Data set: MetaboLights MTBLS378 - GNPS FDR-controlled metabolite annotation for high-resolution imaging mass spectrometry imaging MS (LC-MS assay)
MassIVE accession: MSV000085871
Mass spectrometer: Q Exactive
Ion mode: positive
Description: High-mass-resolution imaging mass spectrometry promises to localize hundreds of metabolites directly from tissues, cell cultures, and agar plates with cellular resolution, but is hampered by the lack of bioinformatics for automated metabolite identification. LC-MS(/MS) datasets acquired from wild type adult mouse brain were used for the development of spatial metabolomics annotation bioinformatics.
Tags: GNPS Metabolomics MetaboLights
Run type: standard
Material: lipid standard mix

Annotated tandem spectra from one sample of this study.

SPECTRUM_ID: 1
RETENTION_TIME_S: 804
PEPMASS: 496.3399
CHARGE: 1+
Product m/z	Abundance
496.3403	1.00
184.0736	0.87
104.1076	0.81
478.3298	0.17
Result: lysophosphatidylcholine; LPC 16:0; C24H50NO7P; [M+H]+.
Peak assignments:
  496.3403 C24H51NO7P+ (precursor)
  478.3298 C24H49NO6P+ (loss of H2O)
  104.1076 C5H14NO+

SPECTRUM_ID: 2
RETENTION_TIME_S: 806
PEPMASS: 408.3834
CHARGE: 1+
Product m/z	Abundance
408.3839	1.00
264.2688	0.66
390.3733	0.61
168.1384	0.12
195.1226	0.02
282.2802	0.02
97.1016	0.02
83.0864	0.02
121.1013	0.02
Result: The ion is C26H50NO2+. Confidence 1.00.
Peak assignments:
  408.3839 C26H50NO2+ (precursor)
  390.3733 C26H48NO+ (loss of H2O)
  264.2688 C18H34N+
  168.1384 C10H18NO+

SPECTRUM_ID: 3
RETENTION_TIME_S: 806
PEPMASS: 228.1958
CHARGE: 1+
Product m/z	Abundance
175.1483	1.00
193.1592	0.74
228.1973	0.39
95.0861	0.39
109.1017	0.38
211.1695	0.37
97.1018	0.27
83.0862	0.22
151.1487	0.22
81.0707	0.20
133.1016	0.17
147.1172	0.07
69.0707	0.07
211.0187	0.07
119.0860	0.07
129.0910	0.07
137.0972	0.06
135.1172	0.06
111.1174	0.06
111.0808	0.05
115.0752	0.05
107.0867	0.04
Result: The ion is C13H26NO2+. Confidence 1.00.
Peak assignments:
  228.1973 C13H26NO2+ (precursor)
  211.1695 C13H23O2+ (loss of NH3)
  193.1592 C13H21O+ (loss of H2O + NH3)
  175.1483 C13H19+ (loss of 2 H2O + NH3)
  151.1487 C11H19+ (loss of C2H7NO2)
  147.1172 C11H15+ (loss of C2H11NO2)
  135.1172 C10H15+ (loss of C3H11NO2)
  133.1016 C10H13+ (loss of C3H13NO2)
  129.0910 C7H13O2+ (loss of C6H13N)
  119.0860 C9H11+
  115.0752 C6H11O2+
  111.1174 C8H15+
  111.0808 C7H11O+
  109.1017 C8H13+
  107.0867 C8H11+
  97.1018 C7H13+
  95.0861 C7H11+
  83.0862 C6H11+
  81.0707 C6H9+
  69.0707 C5H9+

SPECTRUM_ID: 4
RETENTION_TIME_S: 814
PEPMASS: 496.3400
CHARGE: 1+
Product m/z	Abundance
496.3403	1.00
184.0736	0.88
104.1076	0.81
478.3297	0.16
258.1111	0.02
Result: Lipid: LPC 16:0 (C24H50NO7P, [M+H]+). The spectrum gives chain length, not branching or attachment site.
Peak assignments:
  496.3403 C24H51NO7P+ (precursor)
  478.3297 C24H49NO6P+ (loss of H2O)
  104.1076 C5H14NO+

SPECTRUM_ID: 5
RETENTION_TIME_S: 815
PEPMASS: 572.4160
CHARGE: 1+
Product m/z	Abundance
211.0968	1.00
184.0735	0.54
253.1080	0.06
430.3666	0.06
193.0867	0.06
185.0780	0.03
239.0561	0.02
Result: Not annotated.

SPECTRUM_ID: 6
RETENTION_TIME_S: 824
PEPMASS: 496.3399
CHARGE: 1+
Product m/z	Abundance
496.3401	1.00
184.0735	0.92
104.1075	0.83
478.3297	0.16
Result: lysophosphatidylcholine; LPC 16:0; C24H50NO7P; [M+H]+.
Peak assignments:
  496.3401 C24H51NO7P+ (precursor)
  478.3297 C24H49NO6P+ (loss of H2O)
  104.1075 C5H14NO+

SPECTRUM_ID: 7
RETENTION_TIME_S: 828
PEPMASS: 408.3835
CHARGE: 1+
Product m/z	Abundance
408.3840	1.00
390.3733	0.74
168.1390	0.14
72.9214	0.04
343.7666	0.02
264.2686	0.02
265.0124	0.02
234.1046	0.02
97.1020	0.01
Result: The ion is C26H50NO2+. Confidence 0.99.
Peak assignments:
  408.3840 C26H50NO2+ (precursor)
  390.3733 C26H48NO+ (loss of H2O)
  168.1390 C10H18NO+

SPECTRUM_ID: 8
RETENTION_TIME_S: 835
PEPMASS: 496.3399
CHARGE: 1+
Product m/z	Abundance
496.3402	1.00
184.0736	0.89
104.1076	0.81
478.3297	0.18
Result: Level 3: LPC 16:0 | C24H50NO7P | [M+H]+.
Peak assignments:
  496.3402 C24H51NO7P+ (precursor)
  478.3297 C24H49NO6P+ (loss of H2O)
  104.1076 C5H14NO+

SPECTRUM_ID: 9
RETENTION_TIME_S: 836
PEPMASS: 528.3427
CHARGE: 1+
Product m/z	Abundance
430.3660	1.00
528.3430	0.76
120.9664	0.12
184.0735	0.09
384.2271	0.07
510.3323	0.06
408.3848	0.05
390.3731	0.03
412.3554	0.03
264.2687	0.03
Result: [M+Na]+ of CerP 26:1;O2, C26H52NO6P. Confidence 0.97.
Peak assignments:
  528.3430 C26H52NNaO6P+ (precursor)
  510.3323 C26H50NNaO5P+ (loss of H2O)
  430.3660 C26H49NNaO2+ (loss of H3PO4)
  384.2271 C18H36NNaO4P+

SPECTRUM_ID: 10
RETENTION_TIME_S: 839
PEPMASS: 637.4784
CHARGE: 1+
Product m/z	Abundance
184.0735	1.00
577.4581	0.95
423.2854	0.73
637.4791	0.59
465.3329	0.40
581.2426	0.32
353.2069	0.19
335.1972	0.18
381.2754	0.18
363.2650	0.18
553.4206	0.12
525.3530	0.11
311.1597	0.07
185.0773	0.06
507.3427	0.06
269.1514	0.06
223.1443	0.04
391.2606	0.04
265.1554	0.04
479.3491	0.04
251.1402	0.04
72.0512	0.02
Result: Unassigned.

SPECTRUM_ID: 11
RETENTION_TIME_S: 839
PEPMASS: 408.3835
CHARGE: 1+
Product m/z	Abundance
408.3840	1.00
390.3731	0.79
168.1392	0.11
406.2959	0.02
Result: The ion is C26H50NO2+. Confidence 0.98.
Peak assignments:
  408.3840 C26H50NO2+ (precursor)
  390.3731 C26H48NO+ (loss of H2O)
  168.1392 C10H18NO+

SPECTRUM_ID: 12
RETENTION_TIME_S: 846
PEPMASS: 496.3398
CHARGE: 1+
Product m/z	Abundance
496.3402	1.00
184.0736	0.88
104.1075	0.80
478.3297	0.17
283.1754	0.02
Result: Fragments are those of a lysophosphatidylcholine. Mass fits LPC 16:0, C24H50NO7P, as [M+H]+.
Peak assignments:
  496.3402 C24H51NO7P+ (precursor)
  478.3297 C24H49NO6P+ (loss of H2O)
  104.1075 C5H14NO+

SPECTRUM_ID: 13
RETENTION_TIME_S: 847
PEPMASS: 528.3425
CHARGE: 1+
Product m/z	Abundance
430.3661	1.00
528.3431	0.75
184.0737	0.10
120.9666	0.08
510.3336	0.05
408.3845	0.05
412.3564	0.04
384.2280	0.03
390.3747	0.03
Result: [M+Na]+ of CerP 26:1;O2, C26H52NO6P. Confidence 0.97.
Peak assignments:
  528.3431 C26H52NNaO6P+ (precursor)
  510.3336 C26H50NNaO5P+ (loss of H2O)
  430.3661 C26H49NNaO2+ (loss of H3PO4)

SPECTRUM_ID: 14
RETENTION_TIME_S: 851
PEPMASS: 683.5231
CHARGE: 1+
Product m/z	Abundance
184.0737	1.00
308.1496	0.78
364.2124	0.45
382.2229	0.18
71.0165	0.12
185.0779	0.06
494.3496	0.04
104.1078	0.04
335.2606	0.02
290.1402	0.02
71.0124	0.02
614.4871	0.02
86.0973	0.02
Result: Not annotated.

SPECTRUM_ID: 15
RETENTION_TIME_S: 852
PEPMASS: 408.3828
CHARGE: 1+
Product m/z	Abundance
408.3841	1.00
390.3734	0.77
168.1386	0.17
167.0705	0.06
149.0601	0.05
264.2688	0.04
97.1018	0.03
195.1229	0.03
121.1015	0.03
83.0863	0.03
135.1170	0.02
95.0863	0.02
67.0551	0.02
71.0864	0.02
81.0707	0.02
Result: The ion is C26H50NO2+. Confidence 0.99.
Peak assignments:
  408.3841 C26H50NO2+ (precursor)
  390.3734 C26H48NO+ (loss of H2O)
  264.2688 C18H34N+
  168.1386 C10H18NO+

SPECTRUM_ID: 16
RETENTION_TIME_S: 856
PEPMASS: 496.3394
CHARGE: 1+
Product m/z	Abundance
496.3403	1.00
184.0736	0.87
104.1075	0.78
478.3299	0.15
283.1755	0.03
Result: Lipid: LPC 16:0 (C24H50NO7P, [M+H]+).
Peak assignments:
  496.3403 C24H51NO7P+ (precursor)
  478.3299 C24H49NO6P+ (loss of H2O)
  104.1075 C5H14NO+

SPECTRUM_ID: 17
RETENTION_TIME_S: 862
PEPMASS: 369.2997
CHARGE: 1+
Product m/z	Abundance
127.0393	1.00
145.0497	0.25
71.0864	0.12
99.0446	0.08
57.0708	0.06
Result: Likely formula C22H40O4 ([M+H]+, ion C22H41O4+). Confidence 0.97.
Peak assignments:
  145.0497 C6H9O4+
  127.0393 C6H7O3+
  99.0446 C5H7O2+
  71.0864 C5H11+
  57.0708 C4H9+

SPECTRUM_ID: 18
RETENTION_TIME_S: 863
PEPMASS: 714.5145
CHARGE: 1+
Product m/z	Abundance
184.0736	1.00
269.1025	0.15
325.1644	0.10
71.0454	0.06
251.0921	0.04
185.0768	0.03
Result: No confident match or formula.

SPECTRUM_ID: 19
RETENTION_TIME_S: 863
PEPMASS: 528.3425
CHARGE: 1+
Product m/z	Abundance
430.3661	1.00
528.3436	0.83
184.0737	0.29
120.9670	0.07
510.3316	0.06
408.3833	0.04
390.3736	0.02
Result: [M+Na]+ of CerP 26:1;O2, C26H52NO6P. Confidence 0.97.
Peak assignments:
  528.3436 C26H52NNaO6P+ (precursor)
  510.3316 C26H50NNaO5P+ (loss of H2O)
  430.3661 C26H49NNaO2+ (loss of H3PO4)
  408.3833 C24H51NNaO2+

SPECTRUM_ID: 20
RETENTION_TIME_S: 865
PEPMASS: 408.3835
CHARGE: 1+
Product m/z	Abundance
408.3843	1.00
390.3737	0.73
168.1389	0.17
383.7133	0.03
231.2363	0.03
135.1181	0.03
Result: The ion is C26H50NO2+. Confidence 0.97.
Peak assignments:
  408.3843 C26H50NO2+ (precursor)
  390.3737 C26H48NO+ (loss of H2O)
  168.1389 C10H18NO+
  135.1181 C10H15+

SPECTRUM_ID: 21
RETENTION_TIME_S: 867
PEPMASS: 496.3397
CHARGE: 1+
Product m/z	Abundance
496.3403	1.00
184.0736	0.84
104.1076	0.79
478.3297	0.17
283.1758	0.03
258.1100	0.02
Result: Fragments are those of a lysophosphatidylcholine. Mass fits LPC 16:0, C24H50NO7P, as [M+H]+.
Peak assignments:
  496.3403 C24H51NO7P+ (precursor)
  478.3297 C24H49NO6P+ (loss of H2O)
  104.1076 C5H14NO+

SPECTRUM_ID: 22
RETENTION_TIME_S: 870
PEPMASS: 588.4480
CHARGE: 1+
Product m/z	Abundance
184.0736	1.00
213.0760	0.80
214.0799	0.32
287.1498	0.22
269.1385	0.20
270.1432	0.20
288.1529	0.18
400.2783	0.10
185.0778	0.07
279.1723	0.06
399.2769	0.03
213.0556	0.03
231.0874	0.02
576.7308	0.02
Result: Unknown.

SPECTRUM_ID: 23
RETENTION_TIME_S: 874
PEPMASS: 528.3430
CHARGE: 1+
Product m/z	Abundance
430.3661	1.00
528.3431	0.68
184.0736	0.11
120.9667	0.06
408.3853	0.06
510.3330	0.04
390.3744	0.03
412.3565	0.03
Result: [M+Na]+ of CerP 26:1;O2, C26H52NO6P. Confidence 0.97.
Peak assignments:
  528.3431 C26H52NNaO6P+ (precursor)
  430.3661 C26H49NNaO2+ (loss of H3PO4)

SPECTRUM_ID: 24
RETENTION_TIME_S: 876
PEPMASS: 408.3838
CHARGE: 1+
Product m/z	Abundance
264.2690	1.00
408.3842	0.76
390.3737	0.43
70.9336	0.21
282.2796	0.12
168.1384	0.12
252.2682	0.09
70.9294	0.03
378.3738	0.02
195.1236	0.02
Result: The ion is C26H50NO2+. Class: Sphingolipids. Confidence 1.00.
Peak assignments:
  408.3842 C26H50NO2+ (precursor)
  390.3737 C26H48NO+ (loss of H2O)
  282.2796 C18H36NO+
  264.2690 C18H34N+
  252.2682 C17H34N+
  168.1384 C10H18NO+

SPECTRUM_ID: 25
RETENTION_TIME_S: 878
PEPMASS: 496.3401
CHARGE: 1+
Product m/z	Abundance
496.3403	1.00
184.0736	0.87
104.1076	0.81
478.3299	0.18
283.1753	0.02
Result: Lipid: LPC 16:0 (C24H50NO7P, [M+H]+).
Peak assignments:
  496.3403 C24H51NO7P+ (precursor)
  478.3299 C24H49NO6P+ (loss of H2O)
  104.1076 C5H14NO+
